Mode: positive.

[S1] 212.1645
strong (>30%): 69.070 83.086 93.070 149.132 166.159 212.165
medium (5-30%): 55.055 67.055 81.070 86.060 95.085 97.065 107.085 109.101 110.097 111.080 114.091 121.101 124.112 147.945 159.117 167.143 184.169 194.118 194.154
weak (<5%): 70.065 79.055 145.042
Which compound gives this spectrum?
Composition C12H22NO2+; not identified further. It comes off at 3.9 min.
Annotated peaks: 55.055: C4H7+ | 67.055: C5H7+ | 69.070: C5H9+ | 70.065: C4H8N+ | 79.055: C6H7+ | 81.070: C6H9+ | 83.086: C6H11+ | 86.060: C4H8NO+ | 93.070: C7H9+ | 95.085: C7H11+ | 97.065: C6H9O+ | 107.085: C8H11+ | 109.101: C8H13+ | 110.097: C7H12N+ | 111.080: C7H11O+ | 114.091: C6H12NO+ | 121.101: C9H13+ | 124.112: C8H14N+ | 149.132: C11H17+ | 159.117: C12H15+ | 166.159: C11H20N+ | 167.143: C11H19O+ | 194.154: C12H20NO+ | 212.165: C12H22NO2+ precursor

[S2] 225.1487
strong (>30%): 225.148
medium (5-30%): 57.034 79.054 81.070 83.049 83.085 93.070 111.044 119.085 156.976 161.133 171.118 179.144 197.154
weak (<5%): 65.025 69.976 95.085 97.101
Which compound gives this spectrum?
Composition C13H21O3+; not identified further. It comes off at 4.0 min.
Annotated peaks: 57.034: C3H5O+ | 79.054: C6H7+ | 81.070: C6H9+ | 83.049: C5H7O+ | 83.085: C6H11+ | 93.070: C7H9+ | 95.085: C7H11+ | 97.101: C7H13+ | 111.044: C6H7O2+ | 119.085: C9H11+ | 161.133: C12H17+ | 197.154: C12H21O2+ | 225.148: C13H21O3+ precursor

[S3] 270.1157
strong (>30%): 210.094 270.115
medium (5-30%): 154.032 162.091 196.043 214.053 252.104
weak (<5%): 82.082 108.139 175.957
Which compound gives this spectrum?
Ion C13H20NO3S+, likely [M+H]+ of C13H19NO3S; structure open. It comes off at 4.0 min.
Annotated peaks: 154.032: C7H8NOS+ | 162.091: C10H12NO+ | 196.043: C9H10NO2S+ | 210.094: C11H16NOS+ | 214.053: C9H12NO3S+ | 270.115: C13H20NO3S+ precursor

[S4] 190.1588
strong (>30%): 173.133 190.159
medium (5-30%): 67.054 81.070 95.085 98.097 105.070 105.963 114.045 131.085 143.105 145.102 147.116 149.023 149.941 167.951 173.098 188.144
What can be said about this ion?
Composition C13H20N+; not identified further. It comes off at 4.3 min.
Structure candidates for C13H19N [M+H]+, most likely first: 8-pentacyclo[6.4.0.02,10.03,7.04,9]dodecanylmethanamine, NCC12C3CCC4C3C3C(CCC31)C42: 0.09 | 3-azapentacyclo[7.3.1.14,12.02,7.06,11]tetradecane, C1C2CC3C4CC5CC(C14)C(C2)C3N5: 0.04 | something else: 0.87
Annotated peaks: 67.054: C5H7+ | 81.070: C6H9+ | 95.085: C7H11+ | 98.097: C6H12N+ | 105.070: C8H9+ | 131.085: C10H11+ | 145.102: C11H13+ | 147.116: C11H15+ | 173.133: C13H17+ | 190.159: C13H20N+ precursor

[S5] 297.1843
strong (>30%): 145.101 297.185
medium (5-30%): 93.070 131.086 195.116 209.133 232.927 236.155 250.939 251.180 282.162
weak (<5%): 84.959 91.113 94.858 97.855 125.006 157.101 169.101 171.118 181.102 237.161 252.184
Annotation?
Composition C20H25O2+; not identified further. It comes off at 4.5 min.
Annotated peaks: 93.070: C7H9+ | 131.086: C10H11+ | 145.101: C11H13+ | 157.101: C12H13+ | 169.101: C13H13+ | 195.116: C15H15+ | 209.133: C16H17+ | 236.155: C18H20+• | 251.180: C19H23+ | 282.162: C19H22O2+• | 297.185: C20H25O2+ precursor

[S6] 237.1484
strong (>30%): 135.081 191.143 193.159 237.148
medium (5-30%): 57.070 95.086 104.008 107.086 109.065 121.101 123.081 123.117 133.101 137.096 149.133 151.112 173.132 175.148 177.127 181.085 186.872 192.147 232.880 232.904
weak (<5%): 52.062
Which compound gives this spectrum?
Composition C14H21O3+; not identified further. It comes off at 4.8 min.
Annotated peaks: 57.070: C4H9+ | 95.086: C7H11+ | 107.086: C8H11+ | 109.065: C7H9O+ | 121.101: C9H13+ | 123.081: C8H11O+ | 123.117: C9H15+ | 133.101: C10H13+ | 135.081: C9H11O+ | 137.096: C9H13O+ | 149.133: C11H17+ | 151.112: C10H15O+ | 173.132: C13H17+ | 175.148: C13H19+ | 177.127: C12H17O+ | 181.085: C10H13O3+ | 191.143: C13H19O+ | 193.159: C13H21O+ | 237.148: C14H21O3+ precursor

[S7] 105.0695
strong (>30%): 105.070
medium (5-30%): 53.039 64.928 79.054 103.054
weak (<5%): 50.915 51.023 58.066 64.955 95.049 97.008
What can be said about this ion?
Composition C8H9+; not identified further. It comes off at 4.9 min.
Annotated peaks: 53.039: C4H5+ | 79.054: C6H7+ | 105.070: C8H9+ precursor

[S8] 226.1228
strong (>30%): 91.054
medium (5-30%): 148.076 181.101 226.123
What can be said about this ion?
Composition C15H16NO+; not identified further. It comes off at 5.1 min.
Annotated peaks: 91.054: C7H7+ | 148.076: C9H10NO+ | 181.101: C14H13+ | 226.123: C15H16NO+ precursor

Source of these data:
Organism or sample type: Rattus norvegicus
Mass spectrometer: Q Exactive
Study design: Rat plasma metabolomics from a sleep study in Sprague-Dawley rats. Design crosses diet (prebiotic vs control chow), circadian disruption (CDR vs normal light-dark cycle) and social defeat (SD vs home cage control).
Preparation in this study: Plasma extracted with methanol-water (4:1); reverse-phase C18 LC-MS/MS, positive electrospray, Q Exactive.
Time: day 60
Latitude and longitude as deposited: 40.10 N, 102.50 W
Light cycle: circadian disruption
Treatment: control diet
Strain: Sprague-Dawley
Material: blood plasma
Extract: methanol-water (4:1)
Method: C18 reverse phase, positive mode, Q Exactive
Project: ONR Primary - Rat - plasma
Keywords: GNPS, ONR, sleep, metabolomics
MassIVE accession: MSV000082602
